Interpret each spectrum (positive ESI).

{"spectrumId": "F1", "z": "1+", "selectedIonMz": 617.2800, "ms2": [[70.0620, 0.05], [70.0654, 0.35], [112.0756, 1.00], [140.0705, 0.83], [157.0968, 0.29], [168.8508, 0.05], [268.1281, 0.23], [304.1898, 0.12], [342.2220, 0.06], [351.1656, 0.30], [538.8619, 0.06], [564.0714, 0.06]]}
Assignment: C25H41N6O12+; most likely C25H40N6O12 as [M+H]+. No structure assigned. Likely class: Polypeptides. Eluted at 0.9 min.
Structure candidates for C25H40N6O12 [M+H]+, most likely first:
CC(=O)N1CCCC1C(=O)NC(CCC(N)=O)C(=O)NC(C(=O)NC(CCC(=O)O)C(=O)NC(C(=O)O)C(C)O)C(C)O (in silico) 0.19
not listed 0.81
Annotated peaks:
m/z 304.1898 C18H26NO3+
m/z 268.1281 C12H18N3O4+
m/z 157.0968 C7H13N2O2+
m/z 140.0705 C7H10NO2+
m/z 112.0756 C6H10NO+
m/z 70.0654 C4H8N+

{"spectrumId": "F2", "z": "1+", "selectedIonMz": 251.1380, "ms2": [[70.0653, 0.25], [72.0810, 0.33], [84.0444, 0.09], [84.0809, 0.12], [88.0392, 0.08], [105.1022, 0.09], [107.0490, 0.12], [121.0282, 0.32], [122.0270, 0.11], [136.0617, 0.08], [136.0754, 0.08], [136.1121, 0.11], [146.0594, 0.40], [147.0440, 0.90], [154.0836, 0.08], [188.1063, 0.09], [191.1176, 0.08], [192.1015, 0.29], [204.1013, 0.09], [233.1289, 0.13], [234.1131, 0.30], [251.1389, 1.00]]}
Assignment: C13H19N2O3+; most likely C13H18N2O3 as [M+H]+. No structure assigned. Eluted at 0.9 min.
Annotated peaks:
m/z 251.1389 precursor
m/z 234.1131 C13H16NO3+ loss of NH3
m/z 233.1289 C13H17N2O2+ loss of H2O
m/z 204.1013 C12H14NO2+ loss of CH5NO
m/z 192.1015 C11H14NO2+ loss of C2H5NO
m/z 191.1176 C11H15N2O+ loss of C2H4O2
m/z 188.1063 C12H14NO+ loss of CH5NO2
m/z 147.0440 C9H7O2+
m/z 146.0594 C9H8NO+
m/z 136.1121 C9H14N+
m/z 136.0754 C8H10NO+
m/z 121.0282 C7H5O2+
m/z 107.0490 C7H7O+
m/z 105.1022 C4H13N2O+
m/z 88.0392 C3H6NO2+
m/z 84.0809 C5H10N+
m/z 84.0444 C4H6NO+
m/z 72.0810 C4H10N+
m/z 70.0653 C4H8N+

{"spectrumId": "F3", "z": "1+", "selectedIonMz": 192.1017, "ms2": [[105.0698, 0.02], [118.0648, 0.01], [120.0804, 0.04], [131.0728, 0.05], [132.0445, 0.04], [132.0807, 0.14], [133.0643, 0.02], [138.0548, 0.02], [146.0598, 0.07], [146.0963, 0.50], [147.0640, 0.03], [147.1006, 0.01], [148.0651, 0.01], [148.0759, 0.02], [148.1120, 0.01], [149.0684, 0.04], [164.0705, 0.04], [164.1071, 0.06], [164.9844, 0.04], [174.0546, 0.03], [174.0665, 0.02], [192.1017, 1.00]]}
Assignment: Ion formula C11H14NO2+; adduct and structure open. Eluted at 1.0 min.
Annotated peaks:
m/z 192.1017 precursor
m/z 164.1071 C10H14NO+ loss of CO
m/z 164.0705 C9H10NO2+ loss of C2H4
m/z 148.0759 C9H10NO+ loss of C2H4O
m/z 146.0963 C10H12N+ loss of CH2O2
m/z 146.0598 C9H8NO+ loss of C2H6O
m/z 138.0548 C7H8NO2+ loss of C4H6
m/z 133.0643 C9H9O+ loss of C2H5NO
m/z 132.0807 C9H10N+ loss of C2H4O2
m/z 132.0445 C8H6NO+ loss of C3H8O
m/z 131.0728 C9H9N+•
m/z 120.0804 C8H10N+ loss of C3H4O2
m/z 105.0698 C8H9+ loss of C3H5NO2

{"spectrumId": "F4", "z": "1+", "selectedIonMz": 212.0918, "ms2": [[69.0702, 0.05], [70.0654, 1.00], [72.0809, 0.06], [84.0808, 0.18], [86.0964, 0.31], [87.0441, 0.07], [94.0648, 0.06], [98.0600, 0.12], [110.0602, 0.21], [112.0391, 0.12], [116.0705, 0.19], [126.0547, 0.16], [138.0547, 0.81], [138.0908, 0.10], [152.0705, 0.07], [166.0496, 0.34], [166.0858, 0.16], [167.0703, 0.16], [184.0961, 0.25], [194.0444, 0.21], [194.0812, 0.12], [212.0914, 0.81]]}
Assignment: C10H14NO4+; most likely C10H13NO4 as [M+H]+. No structure assigned. Eluted at 1.0 min.
Annotated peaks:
m/z 212.0914 precursor
m/z 194.0812 C10H12NO3+ loss of H2O
m/z 184.0961 C9H14NO3+ loss of CO
m/z 167.0703 C9H11O3+ loss of CH3NO
m/z 166.0858 C9H12NO2+ loss of CH2O2
m/z 166.0496 C8H8NO3+ loss of C2H6O
m/z 152.0705 C8H10NO2+ loss of C2H4O2
m/z 138.0908 C8H12NO+ loss of C2H2O3
m/z 138.0547 C7H8NO2+ loss of C3H6O2
m/z 126.0547 C6H8NO2+ loss of C4H6O2
m/z 116.0705 C5H10NO2+ loss of C5H4O2
m/z 112.0391 C5H6NO2+
m/z 110.0602 C6H8NO+
m/z 98.0600 C5H8NO+
m/z 94.0648 C6H8N+
m/z 87.0441 C4H7O2+
m/z 84.0808 C5H10N+
m/z 72.0809 C4H10N+
m/z 70.0654 C4H8N+
m/z 69.0702 C5H9+

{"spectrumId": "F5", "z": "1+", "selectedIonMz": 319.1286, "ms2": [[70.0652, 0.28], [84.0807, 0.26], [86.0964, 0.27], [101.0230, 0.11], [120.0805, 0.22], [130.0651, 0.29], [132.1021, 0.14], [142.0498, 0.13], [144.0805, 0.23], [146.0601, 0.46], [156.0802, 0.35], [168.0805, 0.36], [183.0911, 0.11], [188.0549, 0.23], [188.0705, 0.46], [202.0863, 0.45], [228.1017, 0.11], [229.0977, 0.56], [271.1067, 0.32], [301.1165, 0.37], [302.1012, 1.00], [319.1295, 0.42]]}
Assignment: C16H19N2O5+; most likely C16H18N2O5 as [M+H]+. No structure assigned. Eluted at 1.0 min.
Annotated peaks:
m/z 319.1295 precursor
m/z 302.1012 C16H16NO5+ loss of NH3
m/z 271.1067 C15H15N2O3+ loss of CH4O2
m/z 229.0977 C13H13N2O2+ loss of C3H6O3
m/z 228.1017 C14H14NO2+ loss of C2H5NO3
m/z 202.0863 C12H12NO2+
m/z 188.0705 C11H10NO2+
m/z 188.0549 C7H10NO5+
m/z 183.0911 C12H11N2+
m/z 168.0805 C12H10N+
m/z 156.0802 C11H10N+
m/z 146.0601 C9H8NO+
m/z 144.0805 C10H10N+
m/z 142.0498 C6H8NO3+
m/z 132.1021 C6H14NO2+
m/z 130.0651 C9H8N+
m/z 120.0805 C8H10N+
m/z 101.0230 C4H5O3+
m/z 86.0964 C5H12N+
m/z 84.0807 C5H10N+
m/z 70.0652 C4H8N+

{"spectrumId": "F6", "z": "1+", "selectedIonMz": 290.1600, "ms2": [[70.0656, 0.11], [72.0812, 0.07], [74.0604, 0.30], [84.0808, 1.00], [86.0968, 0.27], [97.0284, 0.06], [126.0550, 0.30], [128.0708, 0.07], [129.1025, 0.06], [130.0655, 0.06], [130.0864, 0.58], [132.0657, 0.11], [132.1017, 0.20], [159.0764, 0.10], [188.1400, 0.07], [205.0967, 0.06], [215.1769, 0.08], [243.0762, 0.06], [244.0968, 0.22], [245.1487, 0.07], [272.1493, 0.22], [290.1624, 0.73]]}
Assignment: No annotation. Eluted at 1.0 min.

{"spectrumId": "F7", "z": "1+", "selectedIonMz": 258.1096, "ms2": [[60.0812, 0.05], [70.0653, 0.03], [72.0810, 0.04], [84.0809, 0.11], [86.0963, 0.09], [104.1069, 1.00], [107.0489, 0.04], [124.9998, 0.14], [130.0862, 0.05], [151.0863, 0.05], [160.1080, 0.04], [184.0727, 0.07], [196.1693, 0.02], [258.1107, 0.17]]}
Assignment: [M]+ of C8H21NO6P. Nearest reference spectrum Glycero-3-phosphocholine, C(OP(=O)(O)OCC[N+](C)(C)C)C(O)CO; the fit is partial, so an isomer is as likely. (Lipids and lipid-like molecules / Glycerophospholipids). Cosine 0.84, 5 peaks. Eluted at 1.0 min.
Annotated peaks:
m/z 258.1107 precursor
m/z 184.0727 C5H15NO4P+ loss of C3H6O2
m/z 124.9998 C2H6O4P+
m/z 104.1069 C5H14NO+
m/z 86.0963 C5H12N+
m/z 60.0812 C3H10N+

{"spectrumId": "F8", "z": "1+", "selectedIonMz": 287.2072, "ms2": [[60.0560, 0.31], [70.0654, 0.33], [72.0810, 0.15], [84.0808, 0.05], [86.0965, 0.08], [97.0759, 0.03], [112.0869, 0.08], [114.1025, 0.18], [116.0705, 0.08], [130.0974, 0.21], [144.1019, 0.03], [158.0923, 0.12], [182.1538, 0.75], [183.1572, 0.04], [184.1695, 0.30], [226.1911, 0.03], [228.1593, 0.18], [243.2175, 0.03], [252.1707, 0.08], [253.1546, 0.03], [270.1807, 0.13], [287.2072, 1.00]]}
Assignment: C13H27N4O3+; most likely C13H26N4O3 as [M+H]+. No structure assigned. Likely class: Carboxylic acids and derivatives. Eluted at 1.0 min.
Annotated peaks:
m/z 287.2072 precursor
m/z 270.1807 C13H24N3O3+ loss of NH3
m/z 252.1707 C13H22N3O2+ loss of H2O + NH3
m/z 243.2175 C12H27N4O+ loss of CO2
m/z 228.1593 C12H22NO3+ loss of CH5N3
m/z 184.1695 C11H22NO+
m/z 182.1538 C11H20NO+
m/z 158.0923 C6H12N3O2+
m/z 130.0974 C5H12N3O+
m/z 116.0705 C5H10NO2+
m/z 114.1025 C5H12N3+
m/z 112.0869 C5H10N3+
m/z 97.0759 C5H9N2+
m/z 86.0965 C5H12N+
m/z 84.0808 C5H10N+
m/z 72.0810 C4H10N+
m/z 70.0654 C4H8N+

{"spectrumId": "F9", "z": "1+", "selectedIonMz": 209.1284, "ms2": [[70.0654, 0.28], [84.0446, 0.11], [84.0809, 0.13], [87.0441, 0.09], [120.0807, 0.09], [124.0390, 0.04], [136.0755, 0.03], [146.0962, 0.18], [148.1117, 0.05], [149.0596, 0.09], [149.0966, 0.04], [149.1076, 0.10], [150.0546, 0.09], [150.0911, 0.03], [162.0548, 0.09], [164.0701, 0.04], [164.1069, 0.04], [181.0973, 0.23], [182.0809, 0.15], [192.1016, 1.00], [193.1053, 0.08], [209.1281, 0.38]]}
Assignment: Ion formula C11H17N2O2+; adduct and structure open. Eluted at 1.0 min.
Annotated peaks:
m/z 209.1281 precursor
m/z 192.1016 C11H14NO2+ loss of NH3
m/z 181.0973 C9H13N2O2+ loss of C2H4
m/z 150.0546 C8H8NO2+ loss of C3H9N
m/z 149.1076 C9H13N2+ loss of C2H4O2
m/z 149.0966 C10H13O+ loss of CH4N2O
m/z 149.0596 C9H9O2+ loss of C2H8N2
m/z 148.1117 C10H14N+ loss of CH3NO2
m/z 146.0962 C10H12N+ loss of CH5NO2
m/z 120.0807 C8H10N+ loss of C3H7NO2
m/z 87.0441 C4H7O2+
m/z 84.0809 C5H10N+
m/z 84.0446 C4H6NO+
m/z 70.0654 C4H8N+

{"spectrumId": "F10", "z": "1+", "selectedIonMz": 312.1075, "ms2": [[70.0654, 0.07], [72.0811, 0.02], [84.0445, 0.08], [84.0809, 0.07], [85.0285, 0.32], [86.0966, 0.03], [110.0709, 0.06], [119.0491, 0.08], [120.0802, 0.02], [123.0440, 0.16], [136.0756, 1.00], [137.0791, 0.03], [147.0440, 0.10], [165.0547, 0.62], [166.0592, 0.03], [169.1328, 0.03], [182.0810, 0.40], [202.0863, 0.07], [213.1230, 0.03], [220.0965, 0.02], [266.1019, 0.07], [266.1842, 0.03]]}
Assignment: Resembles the [M+H]+ spectrum of alpha-Glutamyl-Tyrosine (NC(CCC(=O)O)C(=O)NC(Cc1ccc(O)cc1)C(=O)O, m/z 311.1238); the precursor differs by +O -HN. Likely C14H17NO7, observed as [M+H]+. Reads as NH replaced by O (such as amide to acid). Treat the relationship as a lead only. Eluted at 1.0 min.
Annotated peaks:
m/z 202.0863 C12H12NO2+
m/z 182.0810 C9H12NO3+
m/z 165.0547 C9H9O3+
m/z 147.0440 C9H7O2+
m/z 136.0756 C8H10NO+
m/z 123.0440 C7H7O2+
m/z 120.0802 C8H10N+
m/z 119.0491 C8H7O+
m/z 86.0966 C5H12N+
m/z 85.0285 C4H5O2+
m/z 84.0809 C5H10N+
m/z 84.0445 C4H6NO+

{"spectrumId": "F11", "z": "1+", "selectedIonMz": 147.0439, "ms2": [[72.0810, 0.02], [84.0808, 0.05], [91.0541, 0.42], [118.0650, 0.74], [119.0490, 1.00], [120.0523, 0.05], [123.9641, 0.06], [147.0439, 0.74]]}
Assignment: Ion formula C9H7O2+; adduct and structure open. Eluted at 1.0 min.
Annotated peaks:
m/z 147.0439 precursor
m/z 119.0490 C8H7O+ loss of CO
m/z 91.0541 C7H7+ loss of C2O2

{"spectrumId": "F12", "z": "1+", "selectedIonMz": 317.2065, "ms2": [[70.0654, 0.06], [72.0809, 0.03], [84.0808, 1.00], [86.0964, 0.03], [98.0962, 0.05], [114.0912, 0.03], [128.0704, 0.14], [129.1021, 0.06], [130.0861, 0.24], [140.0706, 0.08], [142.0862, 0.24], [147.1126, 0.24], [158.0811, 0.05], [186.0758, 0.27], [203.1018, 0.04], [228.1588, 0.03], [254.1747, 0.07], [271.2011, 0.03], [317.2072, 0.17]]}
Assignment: C15H29N2O5+; most likely C15H28N2O5 as [M+H]+. No structure assigned. Likely class: Carboxylic acids and derivatives. Eluted at 1.1 min.
Structure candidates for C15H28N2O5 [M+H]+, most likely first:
9-[[(5S)-5-amino-5-carboxypentyl]amino]-9-oxononanoic acid, NC(CCCCNC(=O)CCCCCCCC(=O)O)C(=O)O 0.13
9-[[(1S)-5-amino-1-carboxypentyl]amino]-9-oxononanoic acid, NCCCCC(NC(=O)CCCCCCCC(=O)O)C(=O)O (in silico) 0.04
not listed 0.83
Annotated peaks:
m/z 317.2072 precursor
m/z 254.1747 C14H24NO3+ loss of CH5NO2
m/z 186.0758 C8H12NO4+
m/z 158.0811 C7H12NO3+
m/z 147.1126 C6H15N2O2+
m/z 142.0862 C7H12NO2+
m/z 140.0706 C7H10NO2+
m/z 130.0861 C6H12NO2+
m/z 129.1021 C6H13N2O+
m/z 128.0704 C6H10NO2+
m/z 98.0962 C6H12N+
m/z 84.0808 C5H10N+
m/z 70.0654 C4H8N+

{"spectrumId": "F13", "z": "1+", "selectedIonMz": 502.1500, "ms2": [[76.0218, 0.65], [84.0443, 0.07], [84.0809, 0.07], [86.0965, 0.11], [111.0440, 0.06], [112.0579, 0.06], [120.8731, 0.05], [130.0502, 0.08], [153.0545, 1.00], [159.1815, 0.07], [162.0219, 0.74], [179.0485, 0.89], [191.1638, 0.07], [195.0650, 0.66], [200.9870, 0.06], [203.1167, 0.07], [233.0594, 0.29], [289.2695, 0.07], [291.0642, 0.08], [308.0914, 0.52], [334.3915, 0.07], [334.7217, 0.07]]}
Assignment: C20H28N3O10S+; most likely C20H27N3O10S as [M+H]+. No structure assigned. Likely class: Carboxylic acids and derivatives. Eluted at 1.1 min.
Annotated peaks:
m/z 200.9870 C3H5O10+
m/z 195.0650 C10H11O4+
m/z 191.1638 C10H23O3+
m/z 162.0219 C5H8NO3S+
m/z 153.0545 C8H9O3+
m/z 130.0502 C5H8NO3+
m/z 111.0440 C6H7O2+
m/z 86.0965 C5H12N+
m/z 84.0809 C5H10N+
m/z 84.0443 C4H6NO+
m/z 76.0218 C2H6NS+

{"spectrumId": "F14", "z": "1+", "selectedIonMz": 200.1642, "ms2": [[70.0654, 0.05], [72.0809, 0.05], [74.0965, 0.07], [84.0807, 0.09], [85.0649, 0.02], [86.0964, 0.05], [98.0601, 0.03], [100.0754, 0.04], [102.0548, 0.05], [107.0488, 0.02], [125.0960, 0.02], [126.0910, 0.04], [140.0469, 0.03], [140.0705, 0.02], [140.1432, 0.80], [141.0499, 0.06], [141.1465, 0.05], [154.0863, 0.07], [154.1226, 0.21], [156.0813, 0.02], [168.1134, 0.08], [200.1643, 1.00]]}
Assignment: Ion formula C11H22NO2+; adduct and structure open. Eluted at 1.1 min.
Annotated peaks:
m/z 200.1643 precursor
m/z 154.1226 C9H16NO+ loss of C2H6O
m/z 140.1432 C9H18N+ loss of C2H4O2
m/z 126.0910 C7H12NO+ loss of C4H10O
m/z 102.0548 C4H8NO2+ loss of C7H14
m/z 100.0754 C5H10NO+
m/z 98.0601 C5H8NO+
m/z 86.0964 C5H12N+
m/z 84.0807 C5H10N+
m/z 74.0965 C4H12N+
m/z 72.0809 C4H10N+
m/z 70.0654 C4H8N+

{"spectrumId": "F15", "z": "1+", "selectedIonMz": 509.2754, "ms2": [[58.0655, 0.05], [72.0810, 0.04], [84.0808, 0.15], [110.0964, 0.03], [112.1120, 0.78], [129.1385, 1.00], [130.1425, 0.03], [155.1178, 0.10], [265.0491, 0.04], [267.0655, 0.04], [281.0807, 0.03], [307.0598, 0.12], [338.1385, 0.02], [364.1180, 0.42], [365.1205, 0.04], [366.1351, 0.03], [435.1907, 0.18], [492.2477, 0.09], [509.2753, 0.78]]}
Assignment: C28H37N4O5+; most likely C28H36N4O5 as [M+H]+. No structure assigned. Eluted at 1.1 min.
Annotated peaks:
m/z 509.2753 precursor
m/z 492.2477 C28H34N3O5+ loss of NH3
m/z 435.1907 C25H27N2O5+ loss of C3H10N2
m/z 364.1180 C21H18NO5+
m/z 307.0598 C18H11O5+
m/z 265.0491 C16H9O4+
m/z 155.1178 C8H15N2O+
m/z 129.1385 C7H17N2+
m/z 112.1120 C7H14N+
m/z 84.0808 C5H10N+
m/z 72.0810 C4H10N+
m/z 58.0655 C3H8N+

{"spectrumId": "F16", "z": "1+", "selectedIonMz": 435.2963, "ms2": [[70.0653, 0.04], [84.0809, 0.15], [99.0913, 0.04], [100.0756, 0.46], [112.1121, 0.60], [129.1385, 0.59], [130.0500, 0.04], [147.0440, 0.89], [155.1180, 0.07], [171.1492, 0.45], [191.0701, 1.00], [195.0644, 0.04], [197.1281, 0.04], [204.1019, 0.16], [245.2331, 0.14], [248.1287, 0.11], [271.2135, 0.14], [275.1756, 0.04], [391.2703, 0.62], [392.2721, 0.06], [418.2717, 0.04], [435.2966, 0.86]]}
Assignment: Best formula C23H38N4O4 as [M+H]+; not identified further. Eluted at 1.1 min.
Annotated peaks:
m/z 435.2966 precursor
m/z 391.2703 C21H35N4O3+ loss of C2H4O
m/z 275.1756 C16H23N2O2+
m/z 271.2135 C13H27N4O2+
m/z 248.1287 C14H18NO3+
m/z 245.2331 C12H29N4O+
m/z 204.1019 C12H14NO2+
m/z 197.1281 C10H17N2O2+
m/z 195.0644 C10H11O4+
m/z 191.0701 C11H11O3+
m/z 171.1492 C9H19N2O+
m/z 155.1180 C8H15N2O+
m/z 147.0440 C9H7O2+
m/z 129.1385 C7H17N2+
m/z 112.1121 C7H14N+
m/z 100.0756 C5H10NO+
m/z 84.0809 C5H10N+
m/z 70.0653 C4H8N+

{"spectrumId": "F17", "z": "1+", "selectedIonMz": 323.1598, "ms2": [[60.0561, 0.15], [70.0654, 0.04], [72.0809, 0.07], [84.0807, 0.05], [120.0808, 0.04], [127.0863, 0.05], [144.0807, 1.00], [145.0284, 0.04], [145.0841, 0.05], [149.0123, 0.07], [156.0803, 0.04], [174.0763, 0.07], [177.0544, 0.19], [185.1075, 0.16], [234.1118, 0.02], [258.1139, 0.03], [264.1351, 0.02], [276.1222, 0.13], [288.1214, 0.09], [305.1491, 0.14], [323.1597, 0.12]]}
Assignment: C16H23N2O5+; most likely C16H22N2O5 as [M+H]+. No structure assigned. Eluted at 1.1 min.
Annotated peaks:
m/z 323.1597 precursor
m/z 305.1491 C16H21N2O4+ loss of H2O
m/z 276.1222 C15H18NO4+ loss of CH5NO
m/z 185.1075 C12H13N2+
m/z 177.0544 C10H9O3+
m/z 174.0763 C7H12NO4+
m/z 144.0807 C10H10N+
m/z 127.0863 C6H11N2O+
m/z 120.0808 C8H10N+
m/z 84.0807 C5H10N+
m/z 72.0809 C4H10N+

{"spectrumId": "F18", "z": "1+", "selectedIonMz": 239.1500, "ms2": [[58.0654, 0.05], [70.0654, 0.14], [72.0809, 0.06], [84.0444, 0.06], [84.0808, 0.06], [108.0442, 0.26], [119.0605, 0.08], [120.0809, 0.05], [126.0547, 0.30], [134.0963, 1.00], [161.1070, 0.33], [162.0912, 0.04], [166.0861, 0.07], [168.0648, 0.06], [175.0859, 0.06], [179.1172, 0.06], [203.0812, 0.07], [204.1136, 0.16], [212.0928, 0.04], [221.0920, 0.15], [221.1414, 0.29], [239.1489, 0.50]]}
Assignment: Ion formula C11H19N4O2+; adduct and structure open. Eluted at 1.1 min.
Annotated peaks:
m/z 239.1489 precursor
m/z 204.1136 C11H14N3O+ loss of H2O + NH3
m/z 179.1172 C10H15N2O+ loss of CH4N2O
m/z 175.0859 C10H11N2O+ loss of CH8N2O
m/z 166.0861 C9H12NO2+ loss of C2H7N3
m/z 162.0912 C10H12NO+ loss of CH7N3O
m/z 161.1070 C10H13N2+ loss of CH6N2O2
m/z 134.0963 C9H12N+
m/z 126.0547 C6H8NO2+
m/z 120.0809 C8H10N+
m/z 119.0605 C7H7N2+
m/z 108.0442 C6H6NO+
m/z 84.0808 C5H10N+
m/z 84.0444 C4H6NO+
m/z 72.0809 C4H10N+
m/z 70.0654 C4H8N+
m/z 58.0654 C3H8N+

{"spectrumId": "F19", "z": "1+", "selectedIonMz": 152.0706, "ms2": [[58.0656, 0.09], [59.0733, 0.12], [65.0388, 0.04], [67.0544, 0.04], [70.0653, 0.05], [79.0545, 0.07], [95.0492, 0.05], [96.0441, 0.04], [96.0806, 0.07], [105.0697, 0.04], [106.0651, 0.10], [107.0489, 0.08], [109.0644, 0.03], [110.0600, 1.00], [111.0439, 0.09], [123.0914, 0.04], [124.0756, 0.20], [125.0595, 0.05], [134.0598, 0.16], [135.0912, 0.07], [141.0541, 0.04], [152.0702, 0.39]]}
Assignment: Ion formula C8H10NO2+; adduct and structure open. Eluted at 1.1 min.
Annotated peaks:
m/z 152.0702 precursor
m/z 134.0598 C8H8NO+ loss of H2O
m/z 125.0595 C7H9O2+ loss of HCN
m/z 124.0756 C7H10NO+ loss of CO
m/z 111.0439 C6H7O2+ loss of C2H3N
m/z 110.0600 C6H8NO+ loss of C2H2O
m/z 107.0489 C7H7O+ loss of CH3NO
m/z 106.0651 C7H8N+ loss of CH2O2
m/z 96.0806 C6H10N+ loss of C2O2
m/z 95.0492 C6H7O+ loss of C2H3NO
m/z 79.0545 C6H7+ loss of C2H3NO2
m/z 70.0653 C4H8N+ loss of C4H2O2
m/z 65.0388 C5H5+ loss of C3H5NO2

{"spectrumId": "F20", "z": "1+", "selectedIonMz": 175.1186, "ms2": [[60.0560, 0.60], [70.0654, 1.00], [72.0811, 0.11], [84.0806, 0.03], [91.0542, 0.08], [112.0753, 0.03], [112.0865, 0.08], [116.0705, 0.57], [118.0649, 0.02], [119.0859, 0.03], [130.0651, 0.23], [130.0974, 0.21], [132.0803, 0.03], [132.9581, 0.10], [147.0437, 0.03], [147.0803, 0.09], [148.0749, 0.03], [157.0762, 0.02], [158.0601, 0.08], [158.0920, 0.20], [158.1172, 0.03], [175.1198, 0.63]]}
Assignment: Level 3: C6H14N4O2 | [M+H]+ | Arginine or isomer | C(CCNC(=N)N)C(N)C(=O)O. Class: Organic acids and derivatives / Carboxylic acids and derivatives. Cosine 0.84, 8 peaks. Eluted at 1.1 min.
Annotated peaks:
m/z 175.1198 precursor
m/z 158.0920 C6H12N3O2+ loss of NH3
m/z 130.0974 C5H12N3O+ loss of CH3NO
m/z 116.0705 C5H10NO2+ loss of CH5N3
m/z 112.0865 C5H10N3+ loss of CH5NO2
m/z 72.0811 C4H10N+
m/z 70.0654 C4H8N+

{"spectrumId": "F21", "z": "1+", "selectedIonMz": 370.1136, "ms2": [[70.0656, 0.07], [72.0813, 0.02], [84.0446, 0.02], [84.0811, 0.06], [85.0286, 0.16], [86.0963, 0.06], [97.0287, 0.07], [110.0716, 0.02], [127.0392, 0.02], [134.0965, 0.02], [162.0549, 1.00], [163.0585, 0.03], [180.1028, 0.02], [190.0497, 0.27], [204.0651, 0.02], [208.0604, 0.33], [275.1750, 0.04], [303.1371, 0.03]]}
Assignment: C16H20NO9+; most likely C16H19NO9 as [M+H]+. No structure assigned. Eluted at 1.1 min.
Structure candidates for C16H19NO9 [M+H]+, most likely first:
7-hydroxy-2-oxindole-3-acetic acid beta-glucoside, O=C(O)CC1C(=O)Nc2c(OC3OC(CO)C(O)C(O)C3O)cccc21 0.22
not listed 0.78
Annotated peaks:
m/z 208.0604 C10H10NO4+
m/z 190.0497 C10H8NO3+
m/z 162.0549 C9H8NO2+
m/z 97.0287 C5H5O2+
m/z 86.0963 C5H12N+
m/z 85.0286 C4H5O2+
m/z 84.0811 C5H10N+
m/z 70.0656 C4H8N+

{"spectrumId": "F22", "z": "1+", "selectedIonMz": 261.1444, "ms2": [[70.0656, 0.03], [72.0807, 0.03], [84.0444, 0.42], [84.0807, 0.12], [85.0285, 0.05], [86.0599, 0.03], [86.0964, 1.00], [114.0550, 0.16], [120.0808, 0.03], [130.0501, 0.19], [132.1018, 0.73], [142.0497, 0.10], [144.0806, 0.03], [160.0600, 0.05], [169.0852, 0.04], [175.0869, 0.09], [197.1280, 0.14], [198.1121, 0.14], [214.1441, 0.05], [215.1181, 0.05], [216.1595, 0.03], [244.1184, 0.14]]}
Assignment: Level 3: C11H20N2O5 | [M+H]+ | gamma-Glutamylleucine or isomer | CC(C)CC(NC(=O)CCC(N)C(=O)O)C(=O)O. Belongs to Carboxylic acids and derivatives. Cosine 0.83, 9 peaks. Eluted at 1.2 min.
Annotated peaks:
m/z 244.1184 C11H18NO5+ loss of NH3
m/z 198.1121 C10H16NO3+ loss of CH5NO2
m/z 169.0852 C9H13O3+ loss of C2H8N2O2
m/z 142.0497 C6H8NO3+
m/z 132.1018 C6H14NO2+
m/z 130.0501 C5H8NO3+
m/z 86.0964 C5H12N+
m/z 86.0599 C4H8NO+
m/z 84.0444 C4H6NO+

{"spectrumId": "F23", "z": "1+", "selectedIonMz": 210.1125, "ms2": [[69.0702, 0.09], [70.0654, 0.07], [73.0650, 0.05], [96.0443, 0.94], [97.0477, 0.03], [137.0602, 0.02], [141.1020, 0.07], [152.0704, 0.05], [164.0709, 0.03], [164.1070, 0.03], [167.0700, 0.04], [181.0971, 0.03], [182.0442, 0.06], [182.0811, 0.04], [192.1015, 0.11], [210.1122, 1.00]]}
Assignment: Tentative composition C11H16NO3+. Eluted at 1.2 min.
Structure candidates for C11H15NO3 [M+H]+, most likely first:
6-(4-oxo-1-pyridinyl)hexanoic acid, O=C(O)CCCCCn1ccc(=O)cc1 0.11
6-pyridin-3-yloxyhexanoic acid, O=C(O)CCCCCOc1cccnc1 0.05
not listed 0.84
Annotated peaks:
m/z 210.1122 precursor
m/z 192.1015 C11H14NO2+ loss of H2O
m/z 182.0811 C9H12NO3+ loss of C2H4
m/z 167.0700 C9H11O3+ loss of C2H5N
m/z 152.0704 C8H10NO2+ loss of C3H6O
m/z 96.0443 C5H6NO+
m/z 73.0650 C4H9O+
m/z 70.0654 C4H8N+
m/z 69.0702 C5H9+

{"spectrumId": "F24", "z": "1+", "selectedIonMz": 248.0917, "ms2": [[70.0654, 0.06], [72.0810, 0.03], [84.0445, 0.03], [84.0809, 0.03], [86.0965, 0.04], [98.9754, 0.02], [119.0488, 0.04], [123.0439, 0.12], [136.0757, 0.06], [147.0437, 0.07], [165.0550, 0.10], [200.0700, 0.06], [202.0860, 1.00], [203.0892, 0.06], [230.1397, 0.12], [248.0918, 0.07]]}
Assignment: C13H14NO4+; most likely C13H13NO4 as [M+H]+. No structure assigned. Eluted at 1.2 min.
Structure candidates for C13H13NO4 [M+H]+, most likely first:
2-(but-2-ynoylamino)-3-(4-hydroxyphenyl)propanoic acid, CC#CC(=O)NC(Cc1ccc(O)cc1)C(=O)O 0.23
not listed 0.77
Annotated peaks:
m/z 248.0918 precursor
m/z 202.0860 C12H12NO2+ loss of CH2O2
m/z 200.0700 C12H10NO2+ loss of CH4O2
m/z 165.0550 C9H9O3+ loss of C4H5NO
m/z 147.0437 C9H7O2+
m/z 136.0757 C8H10NO+
m/z 123.0439 C7H7O2+
m/z 70.0654 C4H8N+

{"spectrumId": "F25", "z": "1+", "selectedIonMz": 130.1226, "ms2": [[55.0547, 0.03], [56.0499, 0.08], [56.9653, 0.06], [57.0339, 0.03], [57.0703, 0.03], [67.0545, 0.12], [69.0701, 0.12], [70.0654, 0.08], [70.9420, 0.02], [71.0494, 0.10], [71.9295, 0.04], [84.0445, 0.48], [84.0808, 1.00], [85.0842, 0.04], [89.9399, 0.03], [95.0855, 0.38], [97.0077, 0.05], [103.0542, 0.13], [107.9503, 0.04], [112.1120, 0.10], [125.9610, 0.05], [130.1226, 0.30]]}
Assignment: Ion formula C7H16NO+; adduct and structure open. Eluted at 1.2 min.
Annotated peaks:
m/z 130.1226 precursor
m/z 112.1120 C7H14N+ loss of H2O
m/z 95.0855 C7H11+ loss of H2O + NH3
m/z 84.0808 C5H10N+ loss of C2H6O
m/z 71.0494 C4H7O+ loss of C3H9N
m/z 70.0654 C4H8N+ loss of C3H8O
m/z 69.0701 C5H9+ loss of C2H7NO
m/z 67.0545 C5H7+ loss of C2H9NO
m/z 56.0499 C3H6N+ loss of C4H10O

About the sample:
Source given for the study: C57BL/6N
Mass spectrometer: Q Exactive
Method: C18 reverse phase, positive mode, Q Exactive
Material: control food
Time: surgery
Latitude and longitude as deposited: 42.06 N, 87.67 W
Extract: methanol-water (1:1)
Dataset: ONR Primary - Stool
